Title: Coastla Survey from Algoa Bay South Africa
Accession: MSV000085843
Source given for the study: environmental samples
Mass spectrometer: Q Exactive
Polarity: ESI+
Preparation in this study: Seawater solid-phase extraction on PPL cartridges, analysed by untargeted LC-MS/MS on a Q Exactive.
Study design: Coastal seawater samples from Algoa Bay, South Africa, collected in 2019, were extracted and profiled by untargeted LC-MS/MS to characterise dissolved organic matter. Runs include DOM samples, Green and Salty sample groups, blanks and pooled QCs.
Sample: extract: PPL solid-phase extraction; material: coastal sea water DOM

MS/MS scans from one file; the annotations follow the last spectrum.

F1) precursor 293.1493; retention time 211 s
strong (>30%): 258.1126 [C15H16NO3+ loss of H2O + NH3] 275.1393 [C15H19N2O3+ loss of H2O] 293.1495 [C15H21N2O4+ (precursor)]
medium (5-30%): 108.0812 [C7H10N+] 124.0759 [C7H10NO+] 136.0757 [C8H10NO+] 138.0551 [C7H8NO2+] 138.0916 [C8H12NO+] 150.0915 [C9H12NO+] 152.0707 [C8H10NO2+] 159.1171 [C12H15+] 187.1120 [C13H15O+] 247.1426 248.1275 257.1289 [C15H17N2O2+ loss of 2 H2O] 276.1237 [C15H18NO4+ loss of NH3]
weak (<5%): 95.0497 [C6H7O+] 123.0808 [C8H11O+] 161.0961 [C11H13O+] 161.1334 [C12H17+] 175.0994 188.1070 [C12H14NO+] 215.1068 [C14H15O2+ loss of CH6N2O2] 230.1180 [C14H16NO2+ loss of CH5NO2] 232.1339 [C14H18NO2+ loss of CH3NO2] 234.1123 [C13H16NO3+ loss of C2H5NO] 265.1549 [C14H21N2O3+ loss of CO] 275.1023
F2) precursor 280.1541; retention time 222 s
strong (>30%): 85.0290 [C4H5O2+] 144.1019 [C7H14NO2+] 280.1547 [C15H22NO4+ (precursor)]
medium (5-30%): 91.0547 [C7H7+] 221.0808 [C12H13O4+ loss of C3H9N]
weak (<5%): 262.1064 262.1447 [C15H20NO3+ loss of H2O]
F3) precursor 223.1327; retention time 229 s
strong (>30%): 135.0804 [C9H11O+ loss of C4H8O2] 149.0959 [C10H13O+ loss of C3H6O2] 159.1170 163.1117 [C11H15O+ loss of C2H4O2] 177.0909 205.1222 [C13H17O2+ loss of H2O] 223.1337 [C13H19O3+ (precursor)]
medium (5-30%): 93.0703 [C7H9+] 107.0857 [C8H11+] 117.0698 [C9H9+] 119.0858 [C9H11+] 121.0649 [C8H9O+] 121.1015 123.0805 [C8H11O+] 133.1015 135.1166 [C10H15+ loss of C3H4O3] 137.0959 [C9H13O+ loss of C4H6O2] 139.0753 [C8H11O2+ loss of C5H8O] 145.1016 147.0808 [C10H11O+ loss of C3H8O2] 159.0803 [C11H11O+ loss of C2H8O2] 161.0961 [C11H13O+ loss of C2H6O2] 163.0752 [C10H11O2+ loss of C3H8O] 165.0913 167.0705 [C9H11O3+ loss of C4H8] 177.1268 [C12H17O+ loss of CH2O2] 187.1118 [C13H15O+ loss of 2 H2O] 205.0844
F4) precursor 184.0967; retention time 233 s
strong (>30%): 124.0758 [C7H10NO+ loss of C2H4O2] 184.0968 [C9H14NO3+ (precursor)]
medium (5-30%): 96.0811 [C6H10N+ loss of C3H4O3] 110.0603 [C6H8NO+ loss of C3H6O2] 122.0967 [C8H12N+ loss of CH2O3] 138.0913 [C8H12NO+ loss of CH2O2] 166.0862 [C9H12NO2+ loss of H2O]
weak (<5%): 95.0858
F5) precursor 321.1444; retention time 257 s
strong (>30%): 164.0705 [C9H10NO2+] 182.0812 [C9H12NO3+]
medium (5-30%): 122.0602 [C7H8NO+] 136.0757 [C8H10NO+]
weak (<5%): 94.0658 303.1265
F6) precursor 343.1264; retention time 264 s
strong (>30%): 204.0631 [C9H11NNaO3+] 343.1252 [C16H20N2NaO5+ (precursor)]
medium (5-30%): 206.0424 [C8H9NNaO4+] 207.0502 [C8H10NNaO4+•]
weak (<5%): 95.0497 [C6H7O+] 95.0856 [C7H11+] 107.0495 [C7H7O+] 107.0862 [C8H11+] 148.0374 [C6H7NNaO2+] 149.0964 [C10H13O+] 151.0745 157.1016 [C12H13+] 160.0733 [C8H11NNaO+] 161.0961 [C11H13O+] 171.1166 [C13H15+] 183.1186 187.1112 [C13H15O+] 207.1017 [C12H15O3+] 215.0727 253.0145 297.1119 324.9990 325.1151 326.1648
F7) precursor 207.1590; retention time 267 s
strong (>30%): 117.0913 [C6H13O2+ loss of C4H10O2] 131.1067 [C7H15O2+ loss of C3H8O2] 149.0961
medium (5-30%): 81.0705 [C6H9+] 85.0292 [C4H5O2+] 91.0548 [C7H7+] 93.0704 [C7H9+] 95.0496 [C6H7O+] 99.0810 [C6H11O+] 105.0703 [C8H9+] 107.0859 [C8H11+] 109.0655 [C7H9O+ loss of C3H14O3] 119.0857 [C9H11+ loss of CH12O4] 121.1013 123.0806 [C8H11O+ loss of C2H12O3] 123.1171 [C9H15+ loss of CH8O4] 133.1009 135.0806 143.0855 145.1014 147.0807 147.1166 161.0954 161.1327 165.1276 189.0547 189.0914 189.1277
F8) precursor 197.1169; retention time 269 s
strong (>30%): 107.0858 [C8H11+ loss of C3H6O3] 133.1012 135.1169 [C10H15+ loss of CH2O3] 161.0960 [C11H13O+ loss of 2 H2O] 179.1066 [C11H15O2+ loss of H2O] 197.1171 [C11H17O3+ (precursor)]
medium (5-30%): 91.0546 [C7H7+] 93.0703 [C7H9+] 105.0702 [C8H9+ loss of C3H8O3] 109.1015 [C8H13+ loss of C3H4O3] 119.0856 [C9H11+ loss of C2H6O3] 121.0650 [C8H9O+ loss of C3H8O2] 137.0961 [C9H13O+ loss of C2H4O2] 151.1117 [C10H15O+ loss of CH2O2]
weak (<5%): 79.0548 [C6H7+] 81.0705 [C6H9+] 95.0495 [C6H7O+] 109.0649 [C7H9O+ loss of C4H8O2] 123.0445 [C7H7O2+ loss of C4H10O] 123.1170 [C9H15+ loss of C2H2O3] 137.0599 [C8H9O2+ loss of C3H8O]
F9) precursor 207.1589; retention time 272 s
strong (>30%): 119.0857 [C9H11+ loss of CH12O4] 131.1068 [C7H15O2+ loss of C3H8O2] 149.0961 161.0956
medium (5-30%): 79.0548 [C6H7+] 81.0704 [C6H9+] 91.0547 [C7H7+] 93.0702 [C7H9+] 95.0496 [C6H7O+] 105.0703 [C8H9+] 107.0859 [C8H11+] 109.0651 [C7H9O+ loss of C3H14O3] 117.0916 [C6H13O2+ loss of C4H10O2] 121.1015 123.0804 [C8H11O+ loss of C2H12O3] 133.0651 133.1011 143.0856 145.1010 147.0807 147.1169 161.0592 161.1325 165.0908 165.1274 189.0900 189.1274 190.1223
F10) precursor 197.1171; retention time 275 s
strong (>30%): 107.0858 [C8H11+ loss of C3H6O3] 133.1012 135.1167 [C10H15+ loss of CH2O3] 161.0960 [C11H13O+ loss of 2 H2O] 179.1065 [C11H15O2+ loss of H2O] 197.1164 [C11H17O3+ (precursor)]
medium (5-30%): 79.0545 [C6H7+] 81.0704 [C6H9+] 91.0546 [C7H7+] 93.0703 [C7H9+] 95.0493 [C6H7O+] 95.0860 [C7H11+] 105.0701 [C8H9+ loss of C3H8O3] 109.0648 [C7H9O+ loss of C4H8O2] 109.1015 [C8H13+ loss of C3H4O3] 119.0854 [C9H11+ loss of C2H6O3] 121.0644 [C8H9O+ loss of C3H8O2] 123.0800 [C8H11O+ loss of C3H6O2] 123.1164 [C9H15+ loss of C2H2O3] 137.0602 [C8H9O2+ loss of C3H8O] 137.0960 [C9H13O+ loss of C2H4O2] 151.0747 [C9H11O2+ loss of C2H6O] 151.1116 [C10H15O+ loss of CH2O2]
weak (<5%): 86.0967 97.0653 111.0802 155.0830 182.1080
F11) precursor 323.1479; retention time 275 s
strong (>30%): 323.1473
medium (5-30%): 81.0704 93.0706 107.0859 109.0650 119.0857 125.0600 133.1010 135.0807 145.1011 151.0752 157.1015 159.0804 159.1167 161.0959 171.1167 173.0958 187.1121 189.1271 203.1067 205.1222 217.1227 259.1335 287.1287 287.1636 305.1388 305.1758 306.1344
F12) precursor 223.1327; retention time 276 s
strong (>30%): 107.0859 [C8H11+] 163.1118 [C11H15O+ loss of C2H4O2] 167.0703 [C9H11O3+ loss of C4H8] 205.1222 [C13H17O2+ loss of H2O]
medium (5-30%): 81.0703 [C6H9+] 85.0290 [C4H5O2+] 93.0704 [C7H9+] 97.0652 [C6H9O+] 111.0443 [C6H7O2+] 119.0855 [C9H11+] 121.1013 123.0808 [C8H11O+] 125.0599 [C7H9O2+ loss of C6H10O] 125.0961 [C8H13O+ loss of C5H6O2] 135.0804 [C9H11O+ loss of C4H8O2] 135.1169 [C10H15+ loss of C3H4O3] 137.0599 [C8H9O2+ loss of C5H10O] 139.0753 [C8H11O2+ loss of C5H8O] 145.1011 149.0599 [C9H9O2+ loss of C4H10O] 159.1167 [C12H15+ loss of CH2O2 + H2O] 163.0755 [C10H11O2+ loss of C3H8O] 165.0911 [C10H13O2+ loss of C3H6O] 177.0905 [C11H13O2+ loss of C2H6O] 177.1278 [C12H17O+ loss of CH2O2] 181.1224 [C11H17O2+ loss of C2H2O] 187.1117 [C13H15O+ loss of 2 H2O] 223.1300
F13) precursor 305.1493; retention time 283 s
strong (>30%): 136.0757 [C8H10NO+] 164.0706 [C9H10NO2+]
medium (5-30%): 124.0758 [C7H10NO+] 152.0705 [C8H10NO2+] 170.0811 [C8H12NO3+] 182.0813 [C9H12NO3+] 243.1128 [C14H15N2O2+ loss of C2H6O2] 261.1234 [C14H17N2O3+ loss of C2H4O] 287.1024 287.1339
weak (<5%): 93.0705 109.0653 119.0860 122.0603 157.1015 161.0960 171.1171 176.1067 [C11H14NO+] 199.1122 201.1279 213.1272 215.1187 227.1430 241.1228 241.1587 259.1339 259.1696 287.1681
F14) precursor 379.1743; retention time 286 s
strong (>30%): 361.1652 [C20H25O6+ loss of H2O] 379.1737 [C20H27O7+ (precursor)]
medium (5-30%): 81.0704 [C6H9+] 95.0498 [C6H7O+] 107.0862 [C8H11+] 109.0648 [C7H9O+] 119.0861 [C9H11+] 121.1014 123.0806 [C8H11O+] 145.1013 157.1009 [C12H13+] 163.0759 [C10H11O2+] 183.1167 [C14H15+] 187.1108 199.1124 [C14H15O+] 201.0903 201.1277 [C14H17O+] 215.1068 [C14H15O2+] 229.1225 [C15H17O2+] 243.1383 [C16H19O2+] 255.1378 [C17H19O2+] 269.1549 [C18H21O2+] 271.1342 [C17H19O3+] 297.1493 [C19H21O3+ loss of CH6O4] 315.1241 [C18H19O5+ loss of C2H8O2] 315.1590 [C19H23O4+ loss of CH2O2 + H2O] 343.1555 [C20H23O5+ loss of 2 H2O] 361.1262
F15) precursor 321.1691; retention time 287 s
strong (>30%): 109.1015 [C8H13+] 167.0706 [C9H11O3+] 285.1493 [C18H21O3+ loss of 2 H2O] 303.1301 303.1586 321.1699 [C18H25O5+ (precursor)]
medium (5-30%): 107.0860 [C8H11+] 109.0653 [C7H9O+] 121.0648 [C8H9O+] 145.1015 157.1016 [C12H13+] 159.0805 [C11H11O+] 159.1172 [C12H15+] 161.0960 [C11H13O+] 163.1116 [C11H15O+] 173.0967 [C12H13O+] 187.1124 [C13H15O+] 201.1280 [C14H17O+] 205.1222 [C13H17O2+] 215.1073 [C14H15O2+] 215.1430 [C15H19O+] 223.1315 243.1386 [C16H19O2+ loss of C2H6O3] 247.0965 [C14H15O4+ loss of C4H10O] 257.1186 [C16H17O3+ loss of C2H8O2] 257.1537 [C17H21O2+ loss of CH2O2 + H2O] 261.1496 [C16H21O3+ loss of C2H4O2] 275.1643 [C17H23O3+ loss of CH2O2]
F16) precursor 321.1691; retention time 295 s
strong (>30%): 149.0597 [C9H9O2+] 261.1483 [C16H21O3+ loss of C2H4O2] 303.1588 [C18H23O4+ loss of H2O] 321.1690 [C18H25O5+ (precursor)]
medium (5-30%): 83.0861 [C6H11+] 93.0704 [C7H9+] 105.0701 [C8H9+] 107.0857 [C8H11+] 119.0857 [C9H11+] 121.0648 [C8H9O+] 123.0441 [C7H7O2+] 133.0650 [C9H9O+] 145.1015 149.0187 151.0754 [C9H11O2+] 163.1114 [C11H15O+] 173.0956 [C12H13O+] 177.0547 [C10H9O3+] 191.1064 [C12H15O2+] 217.1218 [C14H17O2+] 219.1015 [C13H15O3+] 235.0557 243.1123 243.1381 [C16H19O2+ loss of C2H6O3] 245.1168 [C15H17O3+ loss of C3H8O2] 257.1527 285.1484 [C18H21O3+ loss of 2 H2O] 303.1245
F17) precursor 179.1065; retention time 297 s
strong (>30%): 105.0702 [C8H9+ loss of C3H6O2] 107.0859 [C8H11+ loss of C3H4O2] 133.1013 161.0961 [C11H13O+ loss of H2O] 179.1066 [C11H15O2+ (precursor)]
medium (5-30%): 79.0548 [C6H7+] 81.0704 [C6H9+ loss of C5H6O2] 91.0548 [C7H7+ loss of C4H8O2] 93.0706 [C7H9+ loss of C4H6O2] 95.0496 [C6H7O+ loss of C5H8O] 95.0859 [C7H11+ loss of C4H4O2] 97.0287 [C5H5O2+ loss of C6H10] 109.0650 [C7H9O+ loss of C4H6O] 109.1014 [C8H13+ loss of C3H2O2] 119.0854 [C9H11+ loss of C2H4O2] 121.0650 [C8H9O+ loss of C3H6O] 121.1013 123.0806 [C8H11O+ loss of C3H4O] 123.1170 [C9H15+ loss of C2O2] 133.0645 [C9H9O+ loss of C2H6O] 135.0805 [C9H11O+ loss of C2H4O] 135.1167 [C10H15+ loss of CO2] 137.0596 [C8H9O2+ loss of C3H6] 137.0965 [C9H13O+ loss of C2H2O] 151.0751 [C9H11O2+ loss of C2H4] 151.1118 [C10H15O+ loss of CO] 161.0599 161.1327
F18) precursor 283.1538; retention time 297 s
strong (>30%): 163.1117 [C11H15O+] 209.0808 [C11H13O4+ loss of C4H10O] 265.1431 [C15H21O4+ loss of H2O] 283.1534 [C15H23O5+ (precursor)]
medium (5-30%): 85.0289 [C4H5O2+] 93.0702 [C7H9+] 95.0498 [C6H7O+] 103.0393 [C4H7O3+] 119.0856 [C9H11+] 121.1012 123.0805 [C8H11O+] 125.0597 [C7H9O2+] 135.0804 [C9H11O+] 145.1012 159.1168 [C12H15+] 163.0753 [C10H11O2+] 167.0703 [C9H11O3+] 181.0861 [C10H13O3+] 181.1221 [C11H17O2+] 191.0705 205.1224 [C13H17O2+ loss of C2H6O3] 247.1327 [C15H19O3+ loss of 2 H2O]
weak (<5%): 81.0703 [C6H9+] 97.0651 [C6H9O+] 105.0703 [C8H9+] 107.0858 [C8H11+] 165.0911 [C10H13O2+] 187.1115 [C13H15O+ loss of C2H8O4]
F19) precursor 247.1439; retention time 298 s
strong (>30%): 202.1226 [C13H16NO+ loss of CH3NO] 230.1174 [C14H16NO2+ loss of NH3] 247.1455 [C14H19N2O2+ (precursor)]
medium (5-30%): 124.0871 147.0556 [C8H7N2O+] 174.0912 [C11H12NO+ loss of C3H7NO] 174.1276 [C12H16N+ loss of C2H3NO2] 212.1070 [C14H14NO+ loss of H2O + NH3]
weak (<5%): 119.0857 131.0858 148.1120 157.1018 159.0810 159.1172 [C12H15+ loss of C2H4N2O2] 176.1064 176.1436 184.1125 187.1124 188.1076 200.0950 201.0784 201.1261 202.0855 204.1390 218.1055 229.1238 229.1344
F20) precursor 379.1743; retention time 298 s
strong (>30%): 89.0602 [C4H9O2+] 133.0860 379.1736 [C20H27O7+ (precursor)]
medium (5-30%): 80.0551 87.0447 [C4H7O2+] 102.0679 124.0812 155.0986 177.1123 [C8H17O4+] 221.1376 343.1548 [C20H23O5+ loss of 2 H2O] 361.1660 [C20H25O6+ loss of H2O]
weak (<5%): 95.0497 95.0860 107.0857 109.0651 135.0806 157.1012 159.0803 164.1047 189.0910 199.1260 241.1225 269.1534 283.1743 297.1487 315.1588 361.1275

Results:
F1 (293.1493): Composition C15H21N2O4+; not identified further.
Candidates for C15H20N2O4 [M+H]+, with the chance of each: Bripiodionen, CC(C)C1OC(=C2C(=O)C(CC(N)=O)N=C2O)C=CC1C, p=0.17; Epiderstatin, CC1CC(C)C(O)=NC1=CC(=O)CC1CC(=O)N=C(O)C1, p=0.12; CC1CC(C)C(O)=C(C(=N)CC2CC(=O)NC(=O)C2)C1=O, p=0.03; other, p=0.68
F2 (280.1541): Composition C15H22NO4+; not identified further.
F3 (223.1327): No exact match. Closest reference: 2-(6-hydroxy-6-methyloctyl)-2H-furan-5-one, CCC(C)(O)CCCCCC1C=CC(=O)O1 ([M+H-H2O]+ 209.1536), shifted by +13.9793 (+O -H2). Ion formula C13H19O3+. Treat the relationship as a lead only.
F4 (184.0967): Ion C9H14NO3+, likely [M+H]+ of C9H13NO3; structure open.
Candidates for C9H13NO3 [M+H]+, with the chance of each: CC1(C)OC(=O)C2C(=O)NCCC21, p=0.07; O=C(O)CC12CCCN1C(=O)CC2 (in silico), p=0.04; other, p=0.89
F5 (321.1444): Composition C16H21N2O5+; not identified further.
F6 (343.1264): Composition C16H20N2NaO5+; not identified further. This ion alone may not settle the call.
F7 (207.1590): Ion C10H23O4+, likely [M+H]+ of C10H22O4; structure open.
F8 (197.1169): [M+H]+, C11H16O3, CC1(C)CC(O)CC2(C)OC(=O)C=C12, Loliolide [level 2]
F9 (207.1589): Ion C10H23O4+, likely [M+H]+ of C10H22O4; structure open.
F10 (197.1171): C11H16O3, seen as [M+H]+. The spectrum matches Loliolide, CC1(C)CC(O)CC2(C)OC(=O)C=C12 (MSI level 2).
F11 (323.1479): No annotation.
F12 (223.1327): Composition C13H19O3+; not identified further.
F13 (305.1493): Composition C16H21N2O4+; not identified further.
F14 (379.1743): Ion C20H27O7+, likely [M+H]+ of C20H26O7; structure open.
Candidates for C20H26O7 [M+H]+, with the chance of each: Chaparrinone, CC1=CC(=O)C(O)C2(C)C1CC1OC(=O)CC3C(C)C(O)C4(O)OCC13C42, p=0.16; other, p=0.84
F15 (321.1691): Composition C18H25O5+; not identified further.
F16 (321.1691): Composition C18H25O5+; not identified further.
F17 (179.1065): Composition C11H15O2+; not identified further.
F18 (283.1538): Ion C15H23O5+, likely [M+H]+ of C15H22O5; structure open.
Candidates for C15H22O5 [M+H]+, with the chance of each: artemisinin, CC1CCC2C(C)C(=O)OC3OC4(C)CCC1C32OO4, p=0.25; CC1CCC2C(C)C(=O)OC23C2OOC(C)(CCC13)O2, p=0.09; CC1CCC23OOC(C)(O2)C2OC3(C1)C(C)C(=O)C2C, p=0.06; Pleurospiroketal E, CC1=C2CCC(C)(O)C(O)C2OC12OC(C)(C)CC2=O, p=0.06; other, p=0.54
F19 (247.1439): Composition C14H19N2O2+; not identified further.
F20 (379.1743): Ion C20H27O7+, likely [M+H]+ of C20H26O7; structure open.
